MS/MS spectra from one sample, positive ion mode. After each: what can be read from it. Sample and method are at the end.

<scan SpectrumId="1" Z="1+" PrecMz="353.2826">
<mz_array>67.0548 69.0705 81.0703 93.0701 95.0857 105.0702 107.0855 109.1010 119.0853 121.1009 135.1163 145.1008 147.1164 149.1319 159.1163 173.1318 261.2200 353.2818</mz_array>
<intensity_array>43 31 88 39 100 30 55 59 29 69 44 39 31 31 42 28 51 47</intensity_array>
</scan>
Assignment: Composition C25H37O+; not identified further. Another ion of the same compound would help confirm this. Confidence 0.97. Eluted at 625 s.
Fragment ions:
  67.0548 C5H7+
  69.0705 C5H9+
  81.0703 C6H9+
  93.0701 C7H9+
  95.0857 C7H11+
  105.0702 C8H9+
  107.0855 C8H11+
  109.1010 C8H13+
  119.0853 C9H11+
  121.1009 C9H13+
  135.1163 C10H15+
  145.1008 C11H13+
  147.1164 C11H15+
  149.1319 C11H17+
  159.1163 C12H15+
  173.1318 C13H17+
  261.2200 C18H29O+ (loss of C7H8)
  353.2818 C25H37O+ precursor

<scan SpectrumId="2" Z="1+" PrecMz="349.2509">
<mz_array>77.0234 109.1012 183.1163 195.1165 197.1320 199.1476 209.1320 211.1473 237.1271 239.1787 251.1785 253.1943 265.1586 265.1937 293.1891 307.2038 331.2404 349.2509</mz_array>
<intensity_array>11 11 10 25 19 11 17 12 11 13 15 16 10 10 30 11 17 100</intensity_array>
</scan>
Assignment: Tentative composition C25H33O+. Confidence 0.81. Eluted at 618 s.
Fragment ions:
  109.1012 C8H13+
  183.1163 C14H15+
  195.1165 C15H15+
  197.1320 C15H17+
  199.1476 C15H19+
  209.1320 C16H17+
  211.1473 C16H19+
  237.1271 C17H17O+
  239.1787 C18H23+
  251.1785 C19H23+ (loss of C6H10O)
  253.1943 C19H25+ (loss of C6H8O)
  265.1586 C19H21O+ (loss of C6H12)
  265.1937 C20H25+ (loss of C5H8O)
  293.1891 C21H25O+ (loss of C4H8)
  307.2038 C22H27O+ (loss of C3H6)
  331.2404 C25H31+ (loss of H2O)
  349.2509 C25H33O+ precursor

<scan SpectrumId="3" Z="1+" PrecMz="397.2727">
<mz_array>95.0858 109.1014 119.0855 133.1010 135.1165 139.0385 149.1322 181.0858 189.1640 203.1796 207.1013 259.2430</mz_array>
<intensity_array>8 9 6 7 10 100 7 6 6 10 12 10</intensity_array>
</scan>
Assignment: Composition C26H37O3+; not identified further. Confidence 1.00. Eluted at 619 s.
Fragment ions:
  95.0858 C7H11+
  109.1014 C8H13+
  119.0855 C9H11+
  133.1010 C10H13+
  135.1165 C10H15+
  139.0385 C7H7O3+
  149.1322 C11H17+
  181.0858 C10H13O3+
  189.1640 C14H21+
  203.1796 C15H23+
  207.1013 C12H15O3+
  259.2430 C19H31+

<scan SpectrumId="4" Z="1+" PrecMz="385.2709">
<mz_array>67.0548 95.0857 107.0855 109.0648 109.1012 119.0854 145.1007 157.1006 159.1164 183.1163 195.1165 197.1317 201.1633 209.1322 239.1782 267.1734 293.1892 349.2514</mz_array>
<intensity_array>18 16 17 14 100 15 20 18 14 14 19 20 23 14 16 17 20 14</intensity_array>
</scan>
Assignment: Composition C25H37O3+; not identified further. Confidence 1.00. Eluted at 615 s.
Fragment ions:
  67.0548 C5H7+
  95.0857 C7H11+
  107.0855 C8H11+
  109.0648 C7H9O+
  109.1012 C8H13+
  119.0854 C9H11+
  145.1007 C11H13+
  157.1006 C12H13+
  159.1164 C12H15+
  183.1163 C14H15+
  195.1165 C15H15+
  197.1317 C15H17+
  201.1633 C15H21+
  209.1322 C16H17+
  239.1782 C18H23+
  267.1734 C19H23O+
  349.2514 C25H33O+ (loss of 2 H2O)

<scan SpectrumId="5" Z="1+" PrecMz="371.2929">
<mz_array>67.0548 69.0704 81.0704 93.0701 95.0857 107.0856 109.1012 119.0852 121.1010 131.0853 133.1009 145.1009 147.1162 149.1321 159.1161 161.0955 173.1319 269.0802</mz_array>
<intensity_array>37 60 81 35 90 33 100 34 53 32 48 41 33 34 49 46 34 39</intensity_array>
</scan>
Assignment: Composition C25H39O2+; not identified further. Confidence 1.00. Eluted at 624 s.
Fragment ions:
  67.0548 C5H7+
  69.0704 C5H9+
  81.0704 C6H9+
  93.0701 C7H9+
  95.0857 C7H11+
  107.0856 C8H11+
  109.1012 C8H13+
  119.0852 C9H11+
  121.1010 C9H13+
  131.0853 C10H11+
  133.1009 C10H13+
  145.1009 C11H13+
  147.1162 C11H15+
  149.1321 C11H17+
  159.1161 C12H15+
  161.0955 C11H13O+
  173.1319 C13H17+

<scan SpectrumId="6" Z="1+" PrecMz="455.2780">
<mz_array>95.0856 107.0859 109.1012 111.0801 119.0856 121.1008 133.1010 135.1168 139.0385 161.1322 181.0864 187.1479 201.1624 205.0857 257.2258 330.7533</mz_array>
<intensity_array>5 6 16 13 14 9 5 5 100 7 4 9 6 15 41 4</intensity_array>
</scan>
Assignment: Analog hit: Chevalone C | CC(=O)OC1CCC2(C)C(CCC3(C)C4Cc5c(oc(C)cc5=O)OC4(C)CCC32)C1(C)C | [M+H]+ | delta -2.0157 | -H2. That gives C28H38O5 ([M+H]+). Probably two fewer hydrogens (one more ring or double bond); the site is not known. Treat the relationship as a lead only. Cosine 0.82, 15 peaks. Eluted at 630 s.
Fragment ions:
  95.0856 C7H11+
  107.0859 C8H11+
  109.1012 C8H13+
  119.0856 C9H11+
  121.1008 C9H13+
  133.1010 C10H13+
  135.1168 C10H15+
  139.0385 C7H7O3+
  161.1322 C12H17+
  181.0864 C10H13O3+
  187.1479 C14H19+
  201.1624 C15H21+
  205.0857 C12H13O3+
  257.2258 C19H29+

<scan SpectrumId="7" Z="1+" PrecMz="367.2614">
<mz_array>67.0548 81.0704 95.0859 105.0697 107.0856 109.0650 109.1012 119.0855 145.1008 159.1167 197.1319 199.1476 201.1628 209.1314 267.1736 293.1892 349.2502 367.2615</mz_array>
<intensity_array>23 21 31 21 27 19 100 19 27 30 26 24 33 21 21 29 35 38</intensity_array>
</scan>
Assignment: Composition C25H35O2+; not identified further. Confidence 1.00. Eluted at 629 s.
Fragment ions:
  67.0548 C5H7+
  81.0704 C6H9+
  95.0859 C7H11+
  105.0697 C8H9+
  107.0856 C8H11+
  109.0650 C7H9O+
  109.1012 C8H13+
  119.0855 C9H11+
  145.1008 C11H13+
  159.1167 C12H15+
  197.1319 C15H17+
  199.1476 C15H19+
  201.1628 C15H21+
  209.1314 C16H17+
  267.1736 C19H23O+
  293.1892 C21H25O+ (loss of C4H10O)
  349.2502 C25H33O+ (loss of H2O)
  367.2615 C25H35O2+ precursor

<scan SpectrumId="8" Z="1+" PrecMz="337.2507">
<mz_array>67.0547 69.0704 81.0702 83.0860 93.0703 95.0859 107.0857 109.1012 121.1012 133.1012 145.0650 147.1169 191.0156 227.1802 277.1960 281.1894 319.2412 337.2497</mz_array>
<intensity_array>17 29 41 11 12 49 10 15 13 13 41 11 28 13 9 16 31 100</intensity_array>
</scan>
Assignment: Tentative composition C24H33O+. Confidence 0.55. Eluted at 612 s.
Fragment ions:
  67.0547 C5H7+
  69.0704 C5H9+
  81.0702 C6H9+
  83.0860 C6H11+
  93.0703 C7H9+
  95.0859 C7H11+
  107.0857 C8H11+
  109.1012 C8H13+
  121.1012 C9H13+
  133.1012 C10H13+
  145.0650 C10H9O+
  147.1169 C11H15+
  227.1802 C17H23+
  277.1960 C21H25+ (loss of C3H8O)
  281.1894 C20H25O+ (loss of C4H8)
  319.2412 C24H31+ (loss of H2O)
  337.2497 C24H33O+ precursor

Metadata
Listed for the study as a whole: Bacteria, Fungi
Instrument: Q Exactive Plus
Preparation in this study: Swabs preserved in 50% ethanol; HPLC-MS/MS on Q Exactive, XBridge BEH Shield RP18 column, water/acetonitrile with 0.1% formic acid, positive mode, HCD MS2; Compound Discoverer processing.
Material: building material coupon swab
Setting: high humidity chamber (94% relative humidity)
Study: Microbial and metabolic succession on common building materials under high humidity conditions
